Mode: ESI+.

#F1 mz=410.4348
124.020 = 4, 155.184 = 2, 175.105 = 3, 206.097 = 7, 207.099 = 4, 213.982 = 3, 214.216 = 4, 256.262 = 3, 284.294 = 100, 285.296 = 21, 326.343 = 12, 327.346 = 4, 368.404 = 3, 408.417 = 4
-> C27H56NO+; most likely C27H55NO as [M+H]+. No structure assigned. Class: Fatty Acyls. Elutes at 9.6 min.
Assigned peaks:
  326.343: C21H44NO+
  284.294: C18H38NO+
Structure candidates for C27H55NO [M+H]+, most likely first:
  N-nonyloctadecanamide, CCCCCCCCCCCCCCCCCC(=O)NCCCCCCCCC, p=0.13
  N-(7-methyloctyl)octadecanamide, CCCCCCCCCCCCCCCCCC(=O)NCCCCCCC(C)C, p=0.04
  other, p=0.83

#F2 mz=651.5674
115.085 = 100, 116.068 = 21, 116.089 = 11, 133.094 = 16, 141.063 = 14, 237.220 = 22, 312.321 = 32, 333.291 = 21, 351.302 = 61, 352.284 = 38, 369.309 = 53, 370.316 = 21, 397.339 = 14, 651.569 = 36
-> C39H75N2O5+; most likely C39H74N2O5 as [M+H]+. No structure assigned. Class: Carboxylic acids and derivatives. Elutes at 8.6 min.
Assigned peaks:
  651.569: C39H75N2O5+ (precursor)
  397.339: C23H45N2O3+
  369.309: C21H41N2O3+
  352.284: C21H38NO3+
  333.291: C21H37N2O+
  237.220: C16H29O+
  115.085: C5H11N2O+
Structure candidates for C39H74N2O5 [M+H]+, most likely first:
  CCCCCCCCC=CCCCCCCCC(=O)OC(CCCCCCCCCCCCC)CC(=O)NC(CCCN)C(=O)O (in silico), p=0.09
  CCCCCCCCC=CCCCCCCCC(=O)OC(CCCCCCCC)CCCCCCC(=O)NC(CCCN)C(=O)O, p=0.07
  other, p=0.84

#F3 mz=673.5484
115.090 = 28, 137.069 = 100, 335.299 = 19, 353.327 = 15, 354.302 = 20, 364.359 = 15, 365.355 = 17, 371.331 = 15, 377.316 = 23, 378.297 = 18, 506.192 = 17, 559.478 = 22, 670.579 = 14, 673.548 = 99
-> C39H74N2NaO5+; most likely C39H74N2O5 as [M+Na]+. No structure assigned. Class: Carboxylic acids and derivatives. Another ion of the same compound would help confirm this. Elutes at 10.2 min.
Assigned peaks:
  673.548: C39H74N2NaO5+ (precursor)
  371.331: C26H43O+
  364.359: C24H46NO+
  137.069: C5H10N2NaO+

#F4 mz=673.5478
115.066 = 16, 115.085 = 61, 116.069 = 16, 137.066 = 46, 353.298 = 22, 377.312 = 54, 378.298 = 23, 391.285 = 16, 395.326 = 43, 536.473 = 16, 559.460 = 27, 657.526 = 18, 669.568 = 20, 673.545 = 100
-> C39H74N2NaO5+; most likely C39H74N2O5 as [M+Na]+. No structure assigned. Class: Carboxylic acids and derivatives. Another ion of the same compound would help confirm this. Elutes at 11.3 min.
Assigned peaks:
  673.545: C39H74N2NaO5+ (precursor)
  391.285: C24H39O4+
  115.085: C5H11N2O+

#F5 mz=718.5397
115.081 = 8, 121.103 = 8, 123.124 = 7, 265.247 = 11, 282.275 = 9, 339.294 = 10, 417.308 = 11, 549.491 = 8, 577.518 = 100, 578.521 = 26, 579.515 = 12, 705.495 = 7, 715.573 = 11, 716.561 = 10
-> PE 34:1, C39H76NO8P, [M+H]+; phosphatidylethanolamine by its class-specific fragments. Elutes at 12.2 min.
Assigned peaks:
  577.518: C37H69O4+

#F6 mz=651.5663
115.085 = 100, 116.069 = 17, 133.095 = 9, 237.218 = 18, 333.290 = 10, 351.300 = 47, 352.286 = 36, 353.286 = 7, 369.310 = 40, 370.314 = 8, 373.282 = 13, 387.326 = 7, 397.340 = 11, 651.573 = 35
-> C39H75N2O5+; most likely C39H74N2O5 as [M+H]+. No structure assigned. Class: Carboxylic acids and derivatives. Elutes at 10.3 min.
Assigned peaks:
  651.573: C39H75N2O5+ (precursor)
  397.340: C23H45N2O3+
  369.310: C21H41N2O3+
  352.286: C21H38NO3+
  351.300: C21H39N2O2+
  333.290: C21H37N2O+
  116.069: C5H10NO2+
  115.085: C5H11N2O+
Structure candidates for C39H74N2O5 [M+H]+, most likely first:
  CCCCCCCCC=CCCCCCCCC(=O)OC(CCCCCCCCCCCCC)CC(=O)NC(CCCN)C(=O)O (in silico), p=0.09
  CCCCCCCCC=CCCCCCCCC(=O)OC(CCCCCCCC)CCCCCCC(=O)NC(CCCN)C(=O)O, p=0.07
  other, p=0.84

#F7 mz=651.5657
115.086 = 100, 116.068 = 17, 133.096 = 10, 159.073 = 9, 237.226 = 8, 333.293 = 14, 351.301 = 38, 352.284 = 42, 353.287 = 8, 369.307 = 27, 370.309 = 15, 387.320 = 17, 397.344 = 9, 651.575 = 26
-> C39H75N2O5+; most likely C39H74N2O5 as [M+H]+. No structure assigned. Class: Carboxylic acids and derivatives. Elutes at 11.3 min.
Assigned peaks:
  397.344: C23H45N2O3+
  387.320: C21H43N2O4+
  352.284: C21H38NO3+
  351.301: C21H39N2O2+
  133.096: C5H13N2O2+
  115.086: C5H11N2O+
Structure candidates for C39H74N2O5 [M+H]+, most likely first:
  CCCCCCCCC=CCCCCCCCC(=O)OC(CCCCCCCCCCCCC)CC(=O)NC(CCCN)C(=O)O (in silico), p=0.09
  CCCCCCCCC=CCCCCCCCC(=O)OC(CCCCCCCC)CCCCCCC(=O)NC(CCCN)C(=O)O, p=0.07
  other, p=0.84

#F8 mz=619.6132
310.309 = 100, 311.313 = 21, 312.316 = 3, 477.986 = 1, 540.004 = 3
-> The ion is C40H79N2O2+. Elutes at 8.0 min.
Assigned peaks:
  310.309: C20H40NO+

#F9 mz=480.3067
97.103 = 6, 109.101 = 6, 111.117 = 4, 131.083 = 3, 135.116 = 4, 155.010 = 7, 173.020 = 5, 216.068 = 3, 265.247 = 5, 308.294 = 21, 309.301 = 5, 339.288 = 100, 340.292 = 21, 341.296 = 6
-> [M+H]+ of LPE 18:1, C23H46NO7P (rule-based lipid annotation). Elutes at 6.1 min.
Assigned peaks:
  339.288: C21H39O3+
  308.294: C20H38NO+
  173.020: C3H10O6P+
  155.010: C3H8O5P+
  111.117: C8H15+
  109.101: C8H13+

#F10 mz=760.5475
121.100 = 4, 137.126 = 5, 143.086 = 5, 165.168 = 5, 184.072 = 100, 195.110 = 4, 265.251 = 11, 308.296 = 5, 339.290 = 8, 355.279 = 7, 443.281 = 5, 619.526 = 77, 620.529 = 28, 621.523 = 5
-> The ion is C41H79NO9P+. Class: Glycerophospholipids. Elutes at 7.7 min.
Assigned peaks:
  621.523: C35H74O6P+
  619.526: C39H71O5+
  339.290: C21H39O3+
  308.296: C20H38NO+
  265.251: C18H33O+
  184.072: C5H15NO4P+
  143.086: C11H11+
  121.100: C9H13+

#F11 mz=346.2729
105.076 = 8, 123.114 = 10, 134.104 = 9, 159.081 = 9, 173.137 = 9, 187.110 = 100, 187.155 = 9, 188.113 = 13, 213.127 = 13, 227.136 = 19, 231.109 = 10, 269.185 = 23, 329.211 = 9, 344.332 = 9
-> The ion is C22H36NO2+. Elutes at 6.7 min.
Assigned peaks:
  187.110: C13H15O+
  159.081: C11H11O+

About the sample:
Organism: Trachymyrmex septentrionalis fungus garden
Acquired on: maXis
Material: fungus garden
Extract: DCM:MeOH 2:1
Method: C18 UHPLC, maXis Q-TOF ESI
Project: 20180213 NSF FGA metadata MassIVE
